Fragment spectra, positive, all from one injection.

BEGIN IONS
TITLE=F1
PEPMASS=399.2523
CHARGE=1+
199.0741 100 C6H16O5P+
101.0966 24 C6H13O+
299.1635 23 C12H28O6P+
143.0112 18 C2H8O5P+
338.1851 12
98.9848 9 H4O4P+
300.2094 6
302.2069 5
125.0002 5 C2H6O4P+
243.1005 4 C8H20O6P+
END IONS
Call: Tentative: Tri(butoxyethyl)phosphate (C18H39O7P, [M+H]+), CCCCOCCOP(=O)(OCCOCCCC)OCCOCCCC, or a close isomer. Observed at 364 s.

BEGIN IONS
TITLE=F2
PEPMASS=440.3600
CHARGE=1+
133.0865 100 C6H13O3+
177.1130 29 C8H17O4+
283.1760 21 C12H27O7+
423.3309 12
229.2151 10
141.1642 9 C10H21+
239.1491 8 C10H23O6+
195.1244 7 C8H19O5+
99.1175 6 C7H15+
117.0920 5 C6H13O2+
185.1913 4
434.2223 2
131.0712 2
99.1103 2
END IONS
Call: Likely formula C22H46O7 ([M+NH4]+, ion C22H50NO7+). Likely class: Organooxygen compounds. Confidence 1.00. Observed at 371 s.
Ranked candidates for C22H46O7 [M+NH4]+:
- CCCCCCCCCCOCCOCCOCCOCCOCCOCCO, p=48%
- CC(C)CCCCCCCOCCOCCOCCOCCOCCOCCO, p=5%
- other, p=47%

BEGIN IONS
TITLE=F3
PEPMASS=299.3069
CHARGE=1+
268.2646 100 C17H34NO+ (CH5N lost)
299.3069 76 C18H39N2O+ precursor
282.2802 16 C18H36NO+ (NH3 lost)
END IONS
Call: Likely formula C18H38N2O ([M+H]+, ion C18H39N2O+). Confidence 1.00. Observed at 434 s.
Ranked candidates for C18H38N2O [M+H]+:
- N-[3-(methylamino)propyl]tetradecanamide, CCCCCCCCCCCCCC(=O)NCCCNC, p=42%
- other, p=58%

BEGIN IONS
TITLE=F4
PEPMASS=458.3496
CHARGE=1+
315.1812 100 C16H27O6+
133.0866 97
165.0918 79 C10H13O2+
121.0653 69 C8H9O+
291.2335 49
247.2071 44 C17H27O+
209.1186 30 C12H17O3+
177.1141 21
147.0811 13 C10H11O+
271.1585 9
397.3563 9
441.3232 8 C25H45O6+ (NH3 lost)
380.0307 6
324.0152 5
END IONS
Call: Likely formula C25H44O6 ([M+NH4]+, ion C25H48NO6+). Likely class: Benzene and substituted derivatives. Confidence 0.99. Observed at 439 s.
Ranked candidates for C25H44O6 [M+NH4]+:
- CCCCCCC(C)(C)c1ccc(OCCOCCOCCOCCOCCO)cc1, p=43%
- CCCCCCCCCc1ccc(OCCOCCOCCOCCOCCO)cc1, p=11%
- CCCCCC(C)(CC)c1ccc(OCCOCCOCCOCCOCCO)cc1, p=4%
- CCC(C)CCC(CC)c1ccc(OCCOCCOCCOCCOCCO)cc1, p=4%
- other, p=38%

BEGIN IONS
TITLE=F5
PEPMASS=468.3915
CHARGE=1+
133.0865 100
177.1134 28
283.1766 17 C12H27O7+
451.3655 9 C24H51O7+ (NH3 lost)
195.1239 9 C8H19O5+
104.1077 7
257.2484 6 C16H33O2+
117.0916 6 C6H13O2+
97.1018 5 C7H13+
111.1178 5 C8H15+
99.1175 3
159.0726 3
113.1333 3
239.1509 3
END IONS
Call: Likely formula C24H50O7 ([M+NH4]+, ion C24H54NO7+). Likely class: Organooxygen compounds. Confidence 0.99. Observed at 456 s.
Ranked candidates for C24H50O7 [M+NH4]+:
- Hexaethylene glycol monododecyl ether, CCCCCCCCCCCCOCCOCCOCCOCCOCCOCCO, p=55%
- other, p=45%

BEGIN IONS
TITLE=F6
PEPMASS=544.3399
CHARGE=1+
146.9825 100 C2H5NaO4P+
485.2661 92 C23H43NaO7P+ (C3H9N lost)
339.2911 56 C21H39O3+
544.3397 18 C26H52NNaO7P+ precursor
361.2725 5 C21H38NaO3+
215.1292 4
284.2672 4
104.1074 3
283.2648 3
END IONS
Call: Likely formula C26H52NO7P ([M+Na]+, ion C26H52NNaO7P+). Likely class: Glycerophospholipids. Confidence 0.99. Observed at 461 s.

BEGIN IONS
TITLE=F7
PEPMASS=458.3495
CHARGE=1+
133.0865 100
315.1817 96 C16H27O6+
165.0918 88 C10H13O2+
121.0652 63 C8H9O+
291.2333 49
146.9821 44
209.1183 41 C12H17O3+
247.2070 39 C17H27O+
313.2764 25
227.1281 19 C12H19O4+
177.1124 17
271.1537 13
300.1997 12
415.2236 10
END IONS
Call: Likely formula C25H44O6 ([M+NH4]+, ion C25H48NO6+). Likely class: Benzene and substituted derivatives. Confidence 0.97. Observed at 465 s.
Ranked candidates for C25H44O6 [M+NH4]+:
- CCCCCCC(C)(C)c1ccc(OCCOCCOCCOCCOCCO)cc1, p=43%
- CCCCCCCCCc1ccc(OCCOCCOCCOCCOCCO)cc1, p=11%
- CCCCCC(C)(CC)c1ccc(OCCOCCOCCOCCOCCO)cc1, p=4%
- CCC(C)CCC(CC)c1ccc(OCCOCCOCCOCCOCCO)cc1, p=4%
- other, p=38%

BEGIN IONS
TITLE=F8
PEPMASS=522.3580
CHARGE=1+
184.0744 100 C5H15NO4P+
104.1076 56 C5H14NO+
522.3585 27 C26H53NO7P+ precursor
504.3477 10 C26H51NO6P+ (H2O lost)
339.2914 3
258.1116 3
END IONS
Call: [M+H]+ of LPC 18:1, C26H52NO7P (rule-based lipid annotation). Observed at 476 s.

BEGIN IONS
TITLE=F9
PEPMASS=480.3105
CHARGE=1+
339.2910 100 C21H39O3+
104.1075 31 C5H14NO+
240.1008 13 C8H19NO5P+
184.0743 11 C5H15NO4P+
181.0269 7 C5H10O5P+
308.2965 7 C20H38NO+
155.0112 4 C3H8O5P+
265.2551 3
125.0004 3
216.0639 2
END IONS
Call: Ion formula C23H47NO7P+; adduct and structure open. Likely class: Glycerophospholipids. Confidence 1.00. Observed at 490 s.

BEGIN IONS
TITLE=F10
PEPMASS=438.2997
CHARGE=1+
266.2856 100 C18H36N+
438.2998 50 C21H45NO6P+ precursor
284.2962 48 C18H38NO+
420.2892 31 C21H43NO5P+ (H2O lost)
364.2630 13 C18H39NO4P+ (C3H6O2 lost)
155.0111 5 C3H8O5P+
END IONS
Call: LPE O-16:1, C21H44NO6P, [M+H]+ (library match). Double-bond position and branching are not determined. Observed at 511 s.

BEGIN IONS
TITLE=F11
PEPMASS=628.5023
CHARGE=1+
133.0865 100 C6H13O3+
177.1134 38 C8H17O4+
117.0918 12 C6H13O2+
285.2813 10
600.0470 8
623.2085 6
586.1581 6
467.8452 6
136.8636 6
169.1908 6
197.2287 6
456.9419 6
570.0385 5
232.8290 5
END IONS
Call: Likely formula C32H66O10 ([M+NH4]+, ion C32H70NO10+). Confidence 0.95. Observed at 521 s.
Ranked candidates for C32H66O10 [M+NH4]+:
- CCCCCCCCCCCCCCOCCOCCOCCOCCOCCOCCOCCOCCOCCO, p=38%
- CCCCCCCCCCCCOCCCCOCCOCCOCCOCCOCCOCCOCCOCCO, p=6%
- other, p=56%

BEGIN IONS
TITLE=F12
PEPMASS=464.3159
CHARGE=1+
292.3013 100 C20H38N+
310.3118 44 C20H40NO+
464.3147 34 C23H47NO6P+ precursor
446.3047 21 C23H45NO5P+ (H2O lost)
390.2786 13 C20H41NO4P+ (C3H6O2 lost)
155.0113 4 C3H8O5P+
END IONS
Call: [M+H]+ of LPE O-18:2, C23H46NO6P. Confidence 0.94. Observed at 525 s.

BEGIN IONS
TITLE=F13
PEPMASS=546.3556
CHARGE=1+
487.2818 100 C23H45NaO7P+ (C3H9N lost)
104.1075 57 C5H14NO+
546.3553 26 C26H54NNaO7P+ precursor
133.0867 14
291.2333 11 C19H31O2+
165.0917 7
247.2067 5
177.1135 4
146.9828 4 C2H5NaO4P+
403.2315 4
209.1180 4
529.3788 3
121.0653 3
END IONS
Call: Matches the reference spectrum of LPC 18:0: C26H54NO7P, ion [M+Na]+. The spectrum gives chain length, not branching or attachment site. Observed at 561 s.

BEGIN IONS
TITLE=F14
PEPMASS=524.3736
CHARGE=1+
184.0744 100 C5H15NO4P+
104.1075 62 C5H14NO+
524.3737 29 C26H55NO7P+ precursor
506.3647 9
258.1124 4
341.3079 3
END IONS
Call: Lipid: LPC 18:0 (C26H54NO7P, [M+H]+). Branching and the place of the chain on the backbone are not determined. Observed at 565 s.

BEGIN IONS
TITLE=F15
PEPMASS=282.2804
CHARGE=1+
282.2803 100 C18H36NO+ precursor
265.2537 29 C18H33O+ (NH3 lost)
247.2431 26 C18H31+ (H2O + NH3 lost)
97.1015 12 C7H13+
114.0916 10 C6H12NO+
128.1074 9 C7H14NO+
111.1173 9 C8H15+
95.0859 8 C7H11+
135.1173 8 C10H15+
149.1330 7 C11H17+
121.1016 6 C9H13+
100.0761 6 C5H10NO+
109.1017 6 C8H13+
156.1388 5 C9H18NO+
END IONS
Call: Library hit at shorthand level: FA 18:1 amide | C18H35NO | [M+H]+. Belongs to fatty acid amide. Observed at 583 s.

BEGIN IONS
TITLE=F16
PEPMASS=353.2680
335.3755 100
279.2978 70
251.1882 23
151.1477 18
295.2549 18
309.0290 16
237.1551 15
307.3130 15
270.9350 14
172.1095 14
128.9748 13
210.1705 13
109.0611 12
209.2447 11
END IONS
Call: Unassigned. Observed at 597 s.

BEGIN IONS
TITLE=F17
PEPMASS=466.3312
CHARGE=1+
294.3171 100 C20H40N+
312.3277 42 C20H42NO+
466.3316 24 C23H49NO6P+ precursor
448.3208 19 C23H47NO5P+ (H2O lost)
392.2947 11 C20H43NO4P+ (C3H6O2 lost)
155.0117 4
END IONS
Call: Likely formula C23H48NO6P ([M+H]+, ion C23H49NO6P+). Likely class: Glycerophospholipids. Confidence 0.98. Observed at 619 s.

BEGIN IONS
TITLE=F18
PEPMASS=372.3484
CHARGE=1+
372.3485 100 C22H46NO3+ precursor
311.2958 42 C20H39O2+ (C2H7NO lost)
354.3386 5 C22H44NO2+ (H2O lost)
324.3274 5 C21H42NO+ (CH4O2 lost)
312.3275 4 C20H42NO+ (C2H4O2 lost)
122.0813 2
283.2648 1
106.0866 1
END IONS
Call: Likely formula C22H45NO3 ([M+H]+, ion C22H46NO3+). Confidence 0.74. Observed at 663 s.
Ranked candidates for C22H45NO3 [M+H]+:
- N,N-bis(2-hydroxyethyl)octadecanamide, CCCCCCCCCCCCCCCCCC(=O)N(CCO)CCO, p=17%
- 2-(2-hydroxyethylamino)ethyl octadecanoate, CCCCCCCCCCCCCCCCCC(=O)OCCNCCO, p=7%
- other, p=76%

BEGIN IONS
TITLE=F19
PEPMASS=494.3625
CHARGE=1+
322.3484 100 C22H44N+
340.3589 35 C22H46NO+
494.3625 22 C25H53NO6P+ precursor
476.3525 20 C25H51NO5P+ (H2O lost)
420.3260 14 C22H47NO4P+ (C3H6O2 lost)
155.0111 5 C3H8O5P+
END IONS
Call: [M+H]+ of LPE O-20:1, C25H52NO6P. Confidence 0.91. Observed at 749 s.

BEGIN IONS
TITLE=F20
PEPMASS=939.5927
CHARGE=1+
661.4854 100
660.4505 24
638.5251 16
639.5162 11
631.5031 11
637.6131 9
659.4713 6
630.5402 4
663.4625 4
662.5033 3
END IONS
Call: Not annotated. Observed at 782 s.

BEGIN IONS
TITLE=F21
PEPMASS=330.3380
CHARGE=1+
312.3276 100 C20H42NO+ (H2O lost)
268.3207 50
254.1479 12
245.0201 9
272.1087 8
251.0737 8
241.1214 7
299.1084 7
277.2297 6
213.2374 6
229.9647 6
284.2628 5
302.2641 5
207.2119 5
END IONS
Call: Ion formula C20H44NO2+; adduct and structure open. Confidence 0.97. Observed at 784 s.

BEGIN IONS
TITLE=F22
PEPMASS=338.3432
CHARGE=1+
338.3432 100 C22H44NO+ precursor
321.3168 19 C22H41O+ (NH3 lost)
303.3059 15 C22H39+ (H2O + NH3 lost)
97.1016 10 C7H13+
111.1173 7 C8H15+
114.0918 6 C6H12NO+
128.1076 5 C7H14NO+
135.1175 5 C10H15+
149.1333 5 C11H17+
95.0859 5
142.1233 5 C8H16NO+
109.1016 4 C8H13+
163.1489 4 C12H19+
123.1174 4 C9H15+
END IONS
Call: Lipid FA 22:1 amide (C22H43NO, [M+H]+), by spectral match. Observed at 826 s.

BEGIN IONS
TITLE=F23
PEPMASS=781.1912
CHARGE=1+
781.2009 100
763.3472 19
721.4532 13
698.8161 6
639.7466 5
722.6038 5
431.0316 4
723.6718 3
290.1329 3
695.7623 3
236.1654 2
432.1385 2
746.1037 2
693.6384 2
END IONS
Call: Unknown. Observed at 841 s.

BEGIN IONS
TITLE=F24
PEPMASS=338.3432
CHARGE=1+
338.3434 100 C22H44NO+ precursor
321.3168 28 C22H41O+ (NH3 lost)
303.3061 26 C22H39+ (H2O + NH3 lost)
97.1016 16 C7H13+
111.1174 10 C8H15+
114.0919 10 C6H12NO+
149.1333 9 C11H17+
135.1176 8 C10H15+
95.0860 8
128.1077 8 C7H14NO+
109.1017 8 C8H13+
142.1233 6 C8H16NO+
100.0762 6
123.1174 6 C9H15+
END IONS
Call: [M+H]+ of FA 22:1 amide, C22H43NO; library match, given at the level the spectrum supports. Double-bond position and branching are not determined. Compound class: fatty acid amide. Observed at 847 s.

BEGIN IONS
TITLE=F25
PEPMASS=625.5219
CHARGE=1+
339.2910 100 C21H39O3+
625.5223 57 C41H69O4+ precursor
95.0860 57 C7H11+
109.1017 34 C8H13+
119.0861 32 C9H11+
121.1018 32 C9H13+
91.0547 28 C7H7+
97.1016 26 C7H13+
135.1175 26 C10H15+
203.1805 26 C15H23+
133.1019 24 C10H13+
93.0704 24 C7H9+
105.0704 24 C8H9+
265.2539 21 C18H33O+
END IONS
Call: Likely formula C41H70O5 ([M+H-H2O]+, ion C41H69O4+). Likely class: Glycerolipids. Confidence 0.98. Observed at 921 s.

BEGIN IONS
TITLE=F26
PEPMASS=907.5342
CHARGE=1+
283.0204 100 C6H13NaO9P+
647.5032 14
625.5224 11 C41H69O4+
339.2910 8 C21H39O3+
265.0097 4
665.5148 2
203.0537 2
441.2419 2
282.9814 2
282.9949 2
END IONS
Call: Likely formula C47H81O13P ([M+Na]+, ion C47H81NaO13P+). Likely class: Glycerophospholipids. Confidence 0.98. Observed at 928 s.

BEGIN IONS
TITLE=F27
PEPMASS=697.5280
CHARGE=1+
514.4619 100 C32H61NNaO2+
638.4550 50 C34H66NNaO6P+ (C3H9N lost)
146.9825 17 C2H5NaO4P+
697.5289 5 C37H75N2NaO6P+ precursor
492.4800 3
474.4675 3
END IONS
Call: [M+Na]+ of SM 32:1;O2, C37H75N2O6P. Confidence 0.97. Observed at 971 s.

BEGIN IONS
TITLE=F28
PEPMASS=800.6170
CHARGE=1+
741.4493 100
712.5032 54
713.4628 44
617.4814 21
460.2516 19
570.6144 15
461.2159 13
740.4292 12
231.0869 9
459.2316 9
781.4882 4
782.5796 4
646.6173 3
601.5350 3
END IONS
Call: No confident match or formula. Observed at 975 s.

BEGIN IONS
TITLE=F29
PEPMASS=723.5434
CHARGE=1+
540.4777 100 C34H63NNaO2+
664.4708 45 C36H68NNaO6P+ (C3H9N lost)
146.9825 14 C2H5NaO4P+
723.5439 4 C39H77N2NaO6P+ precursor
518.4943 3
500.4848 2
END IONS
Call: [M+Na]+ of SM 34:2;O2, C39H77N2O6P. Confidence 0.98. Observed at 992 s.

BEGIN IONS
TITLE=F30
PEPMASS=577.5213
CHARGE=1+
577.5219 100 C37H69O4+ precursor
95.0860 41 C7H11+
109.1017 27 C8H13+
97.1016 23 C7H13+
135.1175 16 C10H15+
265.2540 16 C18H33O+
121.1018 15 C9H13+
123.1174 14 C9H15+
239.2382 13 C16H31O+
111.1174 10 C8H15+
149.1332 7 C11H17+
137.1332 7 C10H17+
247.2432 6 C18H31+
237.2227 5 C16H29O+
END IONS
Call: Ion formula C37H69O4+; adduct and structure open. Likely class: Glycerolipids. Confidence 1.00. Observed at 1022 s.

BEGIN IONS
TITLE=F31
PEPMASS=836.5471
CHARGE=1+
651.5378 100 C43H71O4+
341.3066 18 C21H41O3+
95.0859 16 C7H11+
91.0546 13 C7H7+
109.1017 11 C8H13+
93.0703 10 C7H9+
131.0862 9 C10H11+
119.0861 9 C9H11+
105.0704 8 C8H9+
117.0704 8 C9H9+
385.2756 7 C25H37O3+
267.2696 7 C18H35O+
145.1019 6 C11H13+
97.1015 6 C7H13+
END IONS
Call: phosphatidylserine; PS 40:6; C46H78NO10P; [M+H]+. Sum composition; the individual chains are not resolved. Observed at 1022 s.

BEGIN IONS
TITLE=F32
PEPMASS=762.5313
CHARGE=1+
577.5214 100 C37H69O4+
184.0741 50
621.4882 11 C34H70O7P+
95.0863 10 C7H11+
265.2551 6
578.5732 5
97.1019 5 C7H13+
239.2391 5
237.2235 5
123.1181 4 C9H15+
109.1021 4
121.1023 4
339.2915 4
352.2855 4
END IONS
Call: Fragments are those of a phosphatidylserine. Mass fits PS 34:1, C40H76NO10P, as [M+H]+. Observed at 1027 s.

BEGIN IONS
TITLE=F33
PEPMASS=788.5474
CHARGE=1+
603.5371 100 C39H71O4+
184.0741 25
95.0859 11 C7H11+
265.2538 8 C18H33O+
109.1017 7 C8H13+
647.5059 6 C36H72O7P+
339.2900 5 C21H39O3+
123.1174 5 C9H15+
263.2380 5 C18H31O+
97.1018 5 C7H13+
341.3062 5 C21H41O3+
337.2744 4 C21H37O3+
135.1175 4
350.2715 4
END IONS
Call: Lipid: PS 36:2 (C42H78NO10P, [M+H]+). Observed at 1064 s.

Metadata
Source: Homo sapiens
Acquired on: LTQ Orbitrap Velos
Preparation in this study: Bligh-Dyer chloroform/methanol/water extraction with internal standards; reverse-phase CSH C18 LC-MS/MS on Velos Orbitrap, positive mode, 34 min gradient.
Strain: HEK293T
Material: cells
Treatment: viral protein NSP12 plasmid
Time: 48 h
Project: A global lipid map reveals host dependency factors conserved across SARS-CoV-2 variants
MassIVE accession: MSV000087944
